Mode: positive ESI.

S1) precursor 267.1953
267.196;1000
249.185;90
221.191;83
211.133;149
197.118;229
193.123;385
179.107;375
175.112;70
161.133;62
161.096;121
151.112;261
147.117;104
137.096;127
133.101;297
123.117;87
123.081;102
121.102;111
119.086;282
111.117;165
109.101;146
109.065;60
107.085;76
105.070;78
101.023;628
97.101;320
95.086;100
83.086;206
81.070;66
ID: Ion formula C16H27O3+; adduct and structure open. It comes off at 529 s.
Peak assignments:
- 81.070: C6H9+
- 83.086: C6H11+
- 95.086: C7H11+
- 97.101: C7H13+
- 101.023: C4H5O3+
- 105.070: C8H9+
- 107.085: C8H11+
- 109.065: C7H9O+
- 109.101: C8H13+
- 111.117: C8H15+
- 119.086: C9H11+
- 121.102: C9H13+
- 123.081: C8H11O+
- 123.117: C9H15+
- 133.101: C10H13+
- 137.096: C9H13O+
- 147.117: C11H15+
- 151.112: C10H15O+
- 161.133: C12H17+
- 179.107: C11H15O2+ (loss of C5H12O)
- 193.123: C12H17O2+ (loss of C4H10O)
- 197.118: C11H17O3+ (loss of C5H10)
- 211.133: C12H19O3+ (loss of C4H8)
- 221.191: C15H25O+ (loss of CH2O2)
- 249.185: C16H25O2+ (loss of H2O)
- 267.196: C16H27O3+ (precursor)

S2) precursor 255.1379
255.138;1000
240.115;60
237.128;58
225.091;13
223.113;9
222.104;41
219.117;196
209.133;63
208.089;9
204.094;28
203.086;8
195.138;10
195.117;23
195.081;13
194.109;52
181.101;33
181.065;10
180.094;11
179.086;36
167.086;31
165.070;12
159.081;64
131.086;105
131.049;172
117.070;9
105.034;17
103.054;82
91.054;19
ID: Ion formula C17H19O2+; adduct and structure open. It comes off at 530 s.
Peak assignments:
- 91.054: C7H7+
- 103.054: C8H7+
- 105.034: C7H5O+
- 117.070: C9H9+
- 131.049: C9H7O+
- 131.086: C10H11+
- 159.081: C11H11O+ (loss of C6H8O)
- 165.070: C13H9+ (loss of C4H10O2)
- 167.086: C13H11+ (loss of C4H8O2)
- 179.086: C14H11+ (loss of C3H8O2)
- 181.065: C13H9O+ (loss of C4H10O)
- 181.101: C14H13+ (loss of C3H6O2)
- 194.109: C15H14+•
- 195.081: C14H11O+ (loss of C3H8O)
- 195.117: C15H15+ (loss of C2H4O2)
- 203.086: C16H11+ (loss of CH8O2)
- 204.094: C16H12+•
- 209.133: C16H17+ (loss of CH2O2)
- 219.117: C17H15+ (loss of 2 H2O)
- 222.104: C16H14O+•
- 223.113: C16H15O+ (loss of CH4O)
- 225.091: C15H13O2+ (loss of C2H6)
- 237.128: C17H17O+ (loss of H2O)
- 240.115: C16H16O2+•
- 255.138: C17H19O2+ (precursor)

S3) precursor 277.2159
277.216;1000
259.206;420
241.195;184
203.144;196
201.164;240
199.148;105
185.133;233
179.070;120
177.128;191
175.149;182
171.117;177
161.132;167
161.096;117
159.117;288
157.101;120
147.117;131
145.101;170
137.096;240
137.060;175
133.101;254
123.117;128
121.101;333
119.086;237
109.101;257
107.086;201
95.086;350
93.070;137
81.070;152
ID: Ion formula C18H29O2+; adduct and structure open. It comes off at 530 s.
Peak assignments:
- 81.070: C6H9+
- 93.070: C7H9+
- 95.086: C7H11+
- 107.086: C8H11+
- 109.101: C8H13+
- 119.086: C9H11+
- 121.101: C9H13+
- 123.117: C9H15+
- 133.101: C10H13+
- 137.060: C8H9O2+
- 137.096: C9H13O+
- 145.101: C11H13+
- 147.117: C11H15+
- 159.117: C12H15+
- 161.096: C11H13O+
- 161.132: C12H17+
- 175.149: C13H19+
- 177.128: C12H17O+
- 199.148: C15H19+ (loss of C3H10O2)
- 201.164: C15H21+ (loss of C3H8O2)
- 203.144: C14H19O+ (loss of C4H10O)
- 241.195: C18H25+ (loss of 2 H2O)
- 259.206: C18H27O+ (loss of H2O)
- 277.216: C18H29O2+ (precursor)

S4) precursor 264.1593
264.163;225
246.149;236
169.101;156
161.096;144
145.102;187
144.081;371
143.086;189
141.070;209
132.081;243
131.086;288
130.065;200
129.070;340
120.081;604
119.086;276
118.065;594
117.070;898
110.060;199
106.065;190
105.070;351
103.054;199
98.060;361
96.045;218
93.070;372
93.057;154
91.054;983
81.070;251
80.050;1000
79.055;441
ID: Ion formula C15H22NO3+; adduct and structure open. It comes off at 531 s.
Peak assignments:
- 79.055: C6H7+
- 80.050: C5H6N+
- 81.070: C6H9+
- 91.054: C7H7+
- 93.070: C7H9+
- 96.045: C5H6NO+
- 98.060: C5H8NO+
- 103.054: C8H7+
- 105.070: C8H9+
- 106.065: C7H8N+
- 110.060: C6H8NO+
- 117.070: C9H9+
- 118.065: C8H8N+
- 119.086: C9H11+
- 120.081: C8H10N+
- 129.070: C10H9+
- 130.065: C9H8N+
- 131.086: C10H11+
- 132.081: C9H10N+
- 141.070: C11H9+
- 143.086: C11H11+
- 144.081: C10H10N+
- 145.102: C11H13+
- 161.096: C11H13O+
- 169.101: C13H13+ (loss of C2H9NO3)
- 246.149: C15H20NO2+ (loss of H2O)
- 264.163: C15H22NO3+ (precursor)

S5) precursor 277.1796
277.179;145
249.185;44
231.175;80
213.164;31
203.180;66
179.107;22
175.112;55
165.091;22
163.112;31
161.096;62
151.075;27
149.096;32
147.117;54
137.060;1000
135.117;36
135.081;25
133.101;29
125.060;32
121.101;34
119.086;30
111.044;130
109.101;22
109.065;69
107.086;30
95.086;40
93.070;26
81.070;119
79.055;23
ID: Ion formula C17H25O3+; adduct and structure open. It comes off at 533 s.
Peak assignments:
- 81.070: C6H9+
- 109.065: C7H9O+
- 111.044: C6H7O2+
- 137.060: C8H9O2+
- 147.117: C11H15+
- 161.096: C11H13O+
- 175.112: C12H15O+
- 203.180: C15H23+ (loss of C2H2O3)
- 231.175: C16H23O+ (loss of CH2O2)
- 249.185: C16H25O2+ (loss of CO)
- 277.179: C17H25O3+ (precursor)

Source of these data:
Source: Pseudo-nitzschia delicatissima
Acquired on: Q-Exactive
Study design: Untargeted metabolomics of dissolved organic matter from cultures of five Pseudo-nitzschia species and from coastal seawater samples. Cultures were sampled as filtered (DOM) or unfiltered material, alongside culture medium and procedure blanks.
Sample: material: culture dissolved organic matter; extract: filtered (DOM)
Study: Pseudonitzschia Metabolomes
Accession: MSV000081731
